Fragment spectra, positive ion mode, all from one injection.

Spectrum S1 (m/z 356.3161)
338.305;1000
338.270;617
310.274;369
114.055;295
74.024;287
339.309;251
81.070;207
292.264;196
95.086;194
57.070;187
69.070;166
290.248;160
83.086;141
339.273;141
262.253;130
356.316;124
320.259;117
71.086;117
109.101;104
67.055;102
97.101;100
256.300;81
C21H42NO3+; most likely C21H41NO3 as [M+H]+. No structure assigned. tR 5.8 min.
Annotated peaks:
- 57.070 C4H9+
- 67.055 C5H7+
- 69.070 C5H9+
- 71.086 C5H11+
- 74.024 C2H4NO2+
- 81.070 C6H9+
- 83.086 C6H11+
- 95.086 C7H11+
- 97.101 C7H13+
- 109.101 C8H13+
- 114.055 C5H8NO2+
- 256.300 C17H38N+ loss of C4H4O3
- 262.253 C18H32N+ loss of C3H10O3
- 290.248 C19H32NO+ loss of C2H10O2
- 292.264 C19H34NO+ loss of C2H8O2
- 310.274 C19H36NO2+ loss of C2H6O
- 338.305 C21H40NO2+ loss of H2O
- 356.316 C21H42NO3+ precursor

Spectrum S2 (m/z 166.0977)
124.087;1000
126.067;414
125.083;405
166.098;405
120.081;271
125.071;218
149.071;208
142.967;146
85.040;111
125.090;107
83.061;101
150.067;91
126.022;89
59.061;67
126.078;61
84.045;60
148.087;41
Composition C8H12N3O+; not identified further. tR 5.8 min.
Annotated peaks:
- 59.061 C2H7N2+ loss of C6H5NO
- 83.061 C4H7N2+ loss of C4H5NO
- 84.045 C4H6NO+ loss of C4H6N2
- 85.040 C3H5N2O+ loss of C5H7N
- 124.087 C6H10N3+ loss of C2H2O
- 125.071 C6H9N2O+ loss of C2H3N
- 126.067 C5H8N3O+ loss of C3H4
- 148.087 C8H10N3+ loss of H2O
- 149.071 C8H9N2O+ loss of NH3
- 150.067 C7H8N3O+ loss of CH4
- 166.098 C8H12N3O+ precursor

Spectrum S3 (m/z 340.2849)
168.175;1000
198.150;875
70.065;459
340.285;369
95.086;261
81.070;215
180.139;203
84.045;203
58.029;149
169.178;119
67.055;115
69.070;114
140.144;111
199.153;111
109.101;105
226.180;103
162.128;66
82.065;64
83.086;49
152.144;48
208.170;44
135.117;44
Composition C20H38NO3+; not identified further. tR 5.8 min.
Annotated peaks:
- 58.029 C2H4NO+
- 67.055 C5H7+
- 69.070 C5H9+
- 70.065 C4H8N+
- 81.070 C6H9+
- 82.065 C5H8N+
- 83.086 C6H11+
- 84.045 C4H6NO+
- 95.086 C7H11+
- 109.101 C8H13+
- 135.117 C10H15+
- 140.144 C9H18N+
- 152.144 C10H18N+ loss of C10H20O3
- 162.128 C11H16N+ loss of C9H22O3
- 168.175 C11H22N+ loss of C9H16O3
- 180.139 C11H18NO+ loss of C9H20O2
- 198.150 C11H20NO2+ loss of C9H18O
- 208.170 C13H22NO+ loss of C7H16O2
- 226.180 C13H24NO2+ loss of C7H14O
- 340.285 C20H38NO3+ precursor

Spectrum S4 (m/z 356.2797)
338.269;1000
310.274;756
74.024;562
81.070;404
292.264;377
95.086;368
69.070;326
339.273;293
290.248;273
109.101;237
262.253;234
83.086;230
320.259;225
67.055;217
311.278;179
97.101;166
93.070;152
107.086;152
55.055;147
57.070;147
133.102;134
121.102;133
C20H38NO4+; most likely C20H37NO4 as [M+H]+. No structure assigned. tR 5.8 min.
Annotated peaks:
- 55.055 C4H7+
- 57.070 C4H9+
- 67.055 C5H7+
- 69.070 C5H9+
- 74.024 C2H4NO2+
- 81.070 C6H9+
- 83.086 C6H11+
- 93.070 C7H9+
- 95.086 C7H11+
- 97.101 C7H13+
- 107.086 C8H11+
- 109.101 C8H13+
- 121.102 C9H13+
- 133.102 C10H13+
- 262.253 C18H32N+ loss of C2H6O4
- 290.248 C19H32NO+ loss of CH6O3
- 292.264 C19H34NO+ loss of CH2O2 + H2O
- 310.274 C19H36NO2+ loss of CH2O2
- 320.259 C20H34NO2+ loss of 2 H2O
- 338.269 C20H36NO3+ loss of H2O

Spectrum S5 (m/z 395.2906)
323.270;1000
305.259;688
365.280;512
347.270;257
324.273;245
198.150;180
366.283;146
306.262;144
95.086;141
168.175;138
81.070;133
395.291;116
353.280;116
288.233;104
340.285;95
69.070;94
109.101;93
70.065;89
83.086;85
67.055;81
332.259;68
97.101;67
Formula only (level 4): C22H38N2O4, [M+H]+. tR 5.8 min.
Annotated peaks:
- 67.055 C5H7+
- 69.070 C5H9+
- 70.065 C4H8N+
- 81.070 C6H9+
- 83.086 C6H11+
- 95.086 C7H11+
- 97.101 C7H13+
- 109.101 C8H13+
- 168.175 C11H22N+
- 198.150 C11H20NO2+ loss of C11H19NO2
- 288.233 C19H30NO+ loss of C3H9NO3
- 305.259 C19H33N2O+ loss of C3H6O3
- 323.270 C19H35N2O2+ loss of C3H4O2
- 332.259 C21H34NO2+ loss of CH5NO2
- 340.285 C20H38NO3+ loss of C2HNO
- 347.270 C21H35N2O2+ loss of CH4O2
- 353.280 C20H37N2O3+ loss of C2H2O
- 365.280 C21H37N2O3+ loss of CH2O
- 395.291 C22H39N2O4+ precursor

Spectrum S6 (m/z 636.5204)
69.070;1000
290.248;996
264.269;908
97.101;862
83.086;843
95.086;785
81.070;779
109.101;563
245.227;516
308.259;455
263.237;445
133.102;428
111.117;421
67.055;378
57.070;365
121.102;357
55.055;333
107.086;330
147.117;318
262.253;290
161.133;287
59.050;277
Precursor ion composition C38H70NO6+; no structure assigned. tR 5.8 min.
Annotated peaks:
- 55.055 C4H7+
- 57.070 C4H9+
- 59.050 C3H7O+
- 67.055 C5H7+
- 69.070 C5H9+
- 81.070 C6H9+
- 83.086 C6H11+
- 95.086 C7H11+
- 97.101 C7H13+
- 107.086 C8H11+
- 109.101 C8H13+
- 111.117 C8H15+
- 121.102 C9H13+
- 133.102 C10H13+
- 147.117 C11H15+
- 161.133 C12H17+
- 245.227 C18H29+
- 262.253 C18H32N+
- 263.237 C18H31O+
- 264.269 C18H34N+
- 290.248 C19H32NO+
- 308.259 C19H34NO2+

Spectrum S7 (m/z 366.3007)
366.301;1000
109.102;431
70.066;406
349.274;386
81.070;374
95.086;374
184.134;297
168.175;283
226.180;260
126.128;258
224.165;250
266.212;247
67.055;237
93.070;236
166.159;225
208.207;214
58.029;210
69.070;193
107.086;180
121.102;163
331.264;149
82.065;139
Composition C22H40NO3+; not identified further. tR 5.8 min.
Annotated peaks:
- 58.029 C2H4NO+
- 67.055 C5H7+
- 69.070 C5H9+
- 70.066 C4H8N+
- 81.070 C6H9+
- 82.065 C5H8N+
- 93.070 C7H9+
- 95.086 C7H11+
- 107.086 C8H11+
- 109.102 C8H13+
- 121.102 C9H13+
- 126.128 C8H16N+
- 166.159 C11H20N+
- 168.175 C11H22N+ loss of C11H18O3
- 184.134 C10H18NO2+ loss of C12H22O
- 208.207 C14H26N+ loss of C8H14O3
- 224.165 C13H22NO2+ loss of C9H18O
- 226.180 C13H24NO2+ loss of C9H16O
- 266.212 C16H28NO2+ loss of C6H12O
- 331.264 C22H35O2+ loss of H2O + NH3
- 349.274 C22H37O3+ loss of NH3
- 366.301 C22H40NO3+ precursor

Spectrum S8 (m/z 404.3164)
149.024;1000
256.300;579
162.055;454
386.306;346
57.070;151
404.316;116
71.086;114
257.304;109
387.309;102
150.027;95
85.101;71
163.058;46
Composition C25H42NO3+; not identified further. Likely class: Benzene and substituted derivatives. tR 5.8 min.
Annotated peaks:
- 57.070 C4H9+
- 71.086 C5H11+
- 85.101 C6H13+
- 149.024 C8H5O3+
- 162.055 C9H8NO2+
- 256.300 C17H38N+ loss of C8H4O3
- 386.306 C25H40NO2+ loss of H2O
- 404.316 C25H42NO3+ precursor

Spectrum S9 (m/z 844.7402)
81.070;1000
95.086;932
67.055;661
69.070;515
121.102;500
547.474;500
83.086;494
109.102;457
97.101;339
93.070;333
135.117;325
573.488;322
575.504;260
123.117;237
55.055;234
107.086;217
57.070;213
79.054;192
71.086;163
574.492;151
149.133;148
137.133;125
triacylglycerol; TG 50:4; C53H94O6; [M+NH4]+. tR 5.8 min.
Annotated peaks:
- 55.055 C4H7+
- 57.070 C4H9+
- 67.055 C5H7+
- 69.070 C5H9+
- 71.086 C5H11+
- 79.054 C6H7+
- 81.070 C6H9+
- 83.086 C6H11+
- 93.070 C7H9+
- 95.086 C7H11+
- 97.101 C7H13+
- 107.086 C8H11+
- 109.102 C8H13+
- 121.102 C9H13+
- 123.117 C9H15+
- 135.117 C10H15+
- 137.133 C10H17+
- 149.133 C11H17+
- 547.474 C35H63O4+
- 573.488 C37H65O4+
- 575.504 C37H67O4+

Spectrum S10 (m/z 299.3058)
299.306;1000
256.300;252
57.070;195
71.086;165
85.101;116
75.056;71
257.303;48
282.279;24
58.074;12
Composition C18H39N2O+; not identified further. tR 5.9 min.
Annotated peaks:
- 57.070 C4H9+
- 71.086 C5H11+
- 75.056 C2H7N2O+
- 85.101 C6H13+
- 256.300 C17H38N+ loss of HNCO
- 282.279 C18H36NO+ loss of NH3
- 299.306 C18H39N2O+ precursor

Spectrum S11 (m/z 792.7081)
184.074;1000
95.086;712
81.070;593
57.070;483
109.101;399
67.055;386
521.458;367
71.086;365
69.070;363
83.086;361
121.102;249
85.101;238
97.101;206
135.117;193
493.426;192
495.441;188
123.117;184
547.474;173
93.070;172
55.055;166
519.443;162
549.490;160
Formula only (level 4): ion C49H94NO6+; adduct uncertain. tR 5.9 min.
Annotated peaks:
- 55.055 C4H7+
- 57.070 C4H9+
- 67.055 C5H7+
- 69.070 C5H9+
- 71.086 C5H11+
- 81.070 C6H9+
- 83.086 C6H11+
- 85.101 C6H13+
- 93.070 C7H9+
- 95.086 C7H11+
- 97.101 C7H13+
- 109.101 C8H13+
- 121.102 C9H13+
- 123.117 C9H15+
- 135.117 C10H15+
- 184.074 C9H12O4+•
- 493.426 C31H57O4+
- 495.441 C31H59O4+
- 519.443 C33H59O4+
- 521.458 C33H61O4+
- 547.474 C35H63O4+
- 549.490 C35H65O4+

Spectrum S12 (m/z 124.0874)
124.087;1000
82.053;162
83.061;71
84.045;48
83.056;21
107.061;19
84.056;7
Composition C6H10N3+; not identified further. tR 5.9 min.
Annotated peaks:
- 83.061 C4H7N2+ loss of C2H3N
- 84.056 C3H6N3+ loss of C3H4
- 107.061 C6H7N2+ loss of NH3
- 124.087 C6H10N3+ precursor

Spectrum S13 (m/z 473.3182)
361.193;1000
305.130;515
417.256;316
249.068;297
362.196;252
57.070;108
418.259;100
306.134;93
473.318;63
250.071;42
C29H46O3P+; most likely C29H45O3P as [M+H]+. No structure assigned. Likely class: Benzene and substituted derivatives. tR 5.9 min.
Annotated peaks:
- 57.070 C4H9+
- 249.068 C13H14O3P+
- 305.130 C17H22O3P+ loss of C12H24
- 361.193 C21H30O3P+ loss of C8H16
- 417.256 C25H38O3P+ loss of C4H8
- 473.318 C29H46O3P+ precursor
Candidates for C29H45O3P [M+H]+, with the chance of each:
- CC(C)(C)c1ccc(OP(C)(=O)Oc2ccc(C(C)(C)C)cc2C(C)(C)C)c(C(C)(C)C)c1: 25%
- bis(2,4-ditert-butylphenyl) methyl phosphite, COP(Oc1ccc(C(C)(C)C)cc1C(C)(C)C)Oc1ccc(C(C)(C)C)cc1C(C)(C)C: 14%
- Cc1cc(C(C)(C)C)c(OP(O)Oc2ccc(C(C)(C)C)cc2C(C)(C)C)c(C(C)(C)C)c1: 11%
- something else: 50%

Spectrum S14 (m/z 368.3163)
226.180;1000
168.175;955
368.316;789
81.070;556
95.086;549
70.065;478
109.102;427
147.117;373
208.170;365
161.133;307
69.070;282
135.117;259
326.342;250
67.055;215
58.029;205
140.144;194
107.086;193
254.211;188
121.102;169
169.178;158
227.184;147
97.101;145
Tentative composition C22H42NO3+. tR 6.0 min.
Annotated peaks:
- 58.029 C2H4NO+
- 67.055 C5H7+
- 69.070 C5H9+
- 70.065 C4H8N+
- 81.070 C6H9+
- 95.086 C7H11+
- 97.101 C7H13+
- 107.086 C8H11+
- 109.102 C8H13+
- 121.102 C9H13+
- 135.117 C10H15+
- 140.144 C9H18N+
- 147.117 C11H15+
- 161.133 C12H17+
- 168.175 C11H22N+
- 208.170 C13H22NO+ loss of C9H20O2
- 226.180 C13H24NO2+ loss of C9H18O
- 254.211 C15H28NO2+ loss of C7H14O
- 368.316 C22H42NO3+ precursor

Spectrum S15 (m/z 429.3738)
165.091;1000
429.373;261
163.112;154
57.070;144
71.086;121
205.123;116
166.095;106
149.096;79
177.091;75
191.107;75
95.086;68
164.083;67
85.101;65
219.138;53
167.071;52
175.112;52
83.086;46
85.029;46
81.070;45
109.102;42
Composition C29H49O2+; not identified further. Likely class: Prenol lipids. tR 6.0 min.
Annotated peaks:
- 57.070 C4H9+
- 71.086 C5H11+
- 81.070 C6H9+
- 83.086 C6H11+
- 85.029 C4H5O2+
- 85.101 C6H13+
- 95.086 C7H11+
- 109.102 C8H13+
- 149.096 C10H13O+
- 163.112 C11H15O+
- 165.091 C10H13O2+
- 175.112 C12H15O+
- 177.091 C11H13O2+
- 191.107 C12H15O2+
- 205.123 C13H17O2+
- 219.138 C14H19O2+
- 429.373 C29H49O2+ precursor
Candidates, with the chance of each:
- Cc1c(C)c2c(c(C)c1O)C=CC(C)(CCCC(C)CCCC(C)CCCC(C)C)O2 as [M+H]+: 12%
- Tocopherylquinone, CC1=C(C)C(=O)C(CCC(C)(O)CCCC(C)CCCC(C)CCCC(C)C)=C(C)C1=O as [M+H-H2O]+: 9%
- Cc1c(C)c2c(c(C)c1O)CCC(C)(CCCC(C)CCCC(C)CCCC(C)(C)O)O2 as [M+H-H2O]+: 4%
- 13-hydroxy-alpha-tocopherol, Cc1c(C)c2c(c(C)c1O)CCC(C)(CCCC(C)CCCC(C)CCCC(C)CO)O2 as [M+H-H2O]+: 3%
- something else: 72%

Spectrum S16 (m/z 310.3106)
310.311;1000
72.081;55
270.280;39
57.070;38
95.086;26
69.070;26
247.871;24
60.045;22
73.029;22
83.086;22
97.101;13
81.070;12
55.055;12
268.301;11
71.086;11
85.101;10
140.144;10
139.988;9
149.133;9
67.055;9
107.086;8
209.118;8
Composition C20H40NO+; not identified further. tR 6.0 min.
Annotated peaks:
- 55.055 C4H7+
- 57.070 C4H9+
- 60.045 C2H6NO+
- 67.055 C5H7+
- 69.070 C5H9+
- 71.086 C5H11+
- 72.081 C4H10N+
- 81.070 C6H9+
- 83.086 C6H11+
- 85.101 C6H13+
- 95.086 C7H11+
- 97.101 C7H13+
- 107.086 C8H11+
- 140.144 C9H18N+ loss of C11H22O
- 149.133 C11H17+ loss of C9H23NO
- 268.301 C18H38N+ loss of C2H2O
- 270.280 C17H36NO+ loss of C3H4
- 310.311 C20H40NO+ precursor

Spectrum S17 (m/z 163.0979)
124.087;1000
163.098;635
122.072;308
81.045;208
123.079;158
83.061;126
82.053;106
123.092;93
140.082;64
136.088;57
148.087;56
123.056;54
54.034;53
Composition C8H11N4+; not identified further. tR 6.1 min.
Annotated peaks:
- 54.034 C3H4N+ loss of C5H7N3
- 81.045 C4H5N2+ loss of C4H6N2
- 83.061 C4H7N2+ loss of C4H4N2
- 122.072 C6H8N3+ loss of C2H3N
- 123.079 C6H9N3+•
- 123.092 C7H11N2+ loss of CN2
- 124.087 C6H10N3+ loss of C2HN
- 136.088 C7H10N3+ loss of HCN
- 163.098 C8H11N4+ precursor

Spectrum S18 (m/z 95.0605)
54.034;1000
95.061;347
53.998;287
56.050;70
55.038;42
Composition C5H7N2+; not identified further. tR 6.1 min.
Annotated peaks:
- 54.034 C3H4N+ loss of C2H3N
- 56.050 C3H6N+ loss of C2HN
- 95.061 C5H7N2+ precursor

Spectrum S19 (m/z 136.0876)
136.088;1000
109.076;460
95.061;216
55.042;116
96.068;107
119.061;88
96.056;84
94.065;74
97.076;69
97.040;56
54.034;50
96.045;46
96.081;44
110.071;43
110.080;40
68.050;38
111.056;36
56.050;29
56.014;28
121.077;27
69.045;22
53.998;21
Composition C7H10N3+; not identified further. tR 6.1 min.
Annotated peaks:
- 54.034 C3H4N+ loss of C4H6N2
- 56.050 C3H6N+ loss of C4H4N2
- 68.050 C4H6N+ loss of C3H4N2
- 69.045 C3H5N2+ loss of C4H5N
- 94.065 C6H8N+ loss of CH2N2
- 95.061 C5H7N2+ loss of C2H3N
- 96.056 C4H6N3+ loss of C3H4
- 96.081 C6H10N+ loss of CN2
- 97.076 C5H9N2+ loss of C2HN
- 109.076 C6H9N2+ loss of HCN
- 110.071 C5H8N3+ loss of C2H2
- 119.061 C7H7N2+ loss of NH3
- 136.088 C7H10N3+ precursor

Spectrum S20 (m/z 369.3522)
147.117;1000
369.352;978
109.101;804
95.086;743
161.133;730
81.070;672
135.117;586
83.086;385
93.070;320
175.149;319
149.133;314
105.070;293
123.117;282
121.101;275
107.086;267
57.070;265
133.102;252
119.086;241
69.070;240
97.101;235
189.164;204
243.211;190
Composition C27H45+; not identified further. Likely class: Steroids and steroid derivatives. tR 6.1 min.
Annotated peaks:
- 57.070 C4H9+
- 69.070 C5H9+
- 81.070 C6H9+
- 83.086 C6H11+
- 93.070 C7H9+
- 95.086 C7H11+
- 97.101 C7H13+
- 105.070 C8H9+
- 107.086 C8H11+
- 109.101 C8H13+
- 119.086 C9H11+
- 121.101 C9H13+
- 123.117 C9H15+
- 133.102 C10H13+
- 135.117 C10H15+
- 147.117 C11H15+
- 149.133 C11H17+
- 161.133 C12H17+
- 175.149 C13H19+ loss of C14H26
- 189.164 C14H21+ loss of C13H24
- 243.211 C18H27+ loss of C9H18
- 369.352 C27H45+ precursor

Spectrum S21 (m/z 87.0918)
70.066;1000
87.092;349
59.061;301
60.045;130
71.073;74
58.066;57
C4H11N2+; most likely C4H10N2 as [M+H]+. No structure assigned. tR 6.2 min.
Annotated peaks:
- 58.066 C3H8N+ loss of CH3N
- 59.061 C2H7N2+ loss of C2H4
- 70.066 C4H8N+ loss of NH3
- 87.092 C4H11N2+ precursor
Candidates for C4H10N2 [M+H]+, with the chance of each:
- Piperazine, C1CNCCN1: 61%
- pyrrolidin-3-amine, NC1CCNC1: 4%
- something else: 35%

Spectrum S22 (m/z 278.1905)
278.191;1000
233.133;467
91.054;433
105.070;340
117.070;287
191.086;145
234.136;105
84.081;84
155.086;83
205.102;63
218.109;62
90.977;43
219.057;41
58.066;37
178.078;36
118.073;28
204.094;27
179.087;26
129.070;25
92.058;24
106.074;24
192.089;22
Composition C20H24N+; not identified further. Likely class: Dibenzocycloheptenes. tR 6.2 min.
Annotated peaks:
- 58.066 C3H8N+
- 84.081 C5H10N+ loss of C15H14
- 91.054 C7H7+ loss of C13H17N
- 105.070 C8H9+ loss of C12H15N
- 117.070 C9H9+ loss of C11H15N
- 129.070 C10H9+ loss of C10H15N
- 155.086 C12H11+ loss of C8H13N
- 179.087 C14H11+ loss of C6H13N
- 191.086 C15H11+ loss of C5H13N
- 205.102 C16H13+ loss of C4H11N
- 218.109 C17H14+•
- 233.133 C18H17+ loss of C2H7N
- 278.191 C20H24N+ precursor

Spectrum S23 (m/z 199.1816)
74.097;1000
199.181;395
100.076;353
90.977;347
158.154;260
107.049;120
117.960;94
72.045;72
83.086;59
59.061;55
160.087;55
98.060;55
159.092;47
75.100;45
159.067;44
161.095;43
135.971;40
C11H23N2O+; most likely C11H22N2O as [M+H]+. No structure assigned. Likely class: Organic carbonic acids and derivatives. tR 6.2 min.
Annotated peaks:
- 59.061 C2H7N2+ loss of C9H16O
- 72.045 C3H6NO+ loss of C8H17N
- 74.097 C4H12N+ loss of C7H11NO
- 83.086 C6H11+ loss of C5H12N2O
- 98.060 C5H8NO+ loss of C6H15N
- 100.076 C5H10NO+ loss of C6H13N
- 107.049 C7H7O+ loss of C4H16N2
- 158.154 C9H20NO+ loss of C2H3N
- 199.181 C11H23N2O+ precursor
Candidates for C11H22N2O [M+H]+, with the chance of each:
- 3-cyclohexyl-1,1-diethylurea, CCN(CC)C(=O)NC1CCCCC1: 29%
- something else: 71%

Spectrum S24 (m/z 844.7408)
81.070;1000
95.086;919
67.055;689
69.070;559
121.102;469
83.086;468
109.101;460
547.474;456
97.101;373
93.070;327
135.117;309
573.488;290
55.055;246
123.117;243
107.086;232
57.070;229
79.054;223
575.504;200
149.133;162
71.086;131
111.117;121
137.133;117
Level 3: TG 50:4 | C53H94O6 | [M+NH4]+. tR 6.3 min.
Annotated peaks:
- 55.055 C4H7+
- 57.070 C4H9+
- 67.055 C5H7+
- 69.070 C5H9+
- 71.086 C5H11+
- 79.054 C6H7+
- 81.070 C6H9+
- 83.086 C6H11+
- 93.070 C7H9+
- 95.086 C7H11+
- 97.101 C7H13+
- 107.086 C8H11+
- 109.101 C8H13+
- 111.117 C8H15+
- 121.102 C9H13+
- 123.117 C9H15+
- 135.117 C10H15+
- 137.133 C10H17+
- 149.133 C11H17+
- 547.474 C35H63O4+
- 573.488 C37H65O4+
- 575.504 C37H67O4+

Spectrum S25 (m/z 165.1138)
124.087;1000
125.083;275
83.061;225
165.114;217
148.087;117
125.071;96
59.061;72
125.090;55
Composition C8H13N4+; not identified further. tR 6.3 min.
Annotated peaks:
- 59.061 C2H7N2+ loss of C6H6N2
- 83.061 C4H7N2+ loss of C4H6N2
- 124.087 C6H10N3+ loss of C2H3N
- 125.083 C5H9N4+ loss of C3H4
- 148.087 C8H10N3+ loss of NH3
- 165.114 C8H13N4+ precursor

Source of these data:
Organism or sample type: Mus musculus
Mass spectrometer: Q Exactive
Study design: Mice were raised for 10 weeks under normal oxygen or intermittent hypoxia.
Material: aorta
Dataset: 2017 Mouse intermittent hypoxia (IH) - Aorta & pulmonary artery
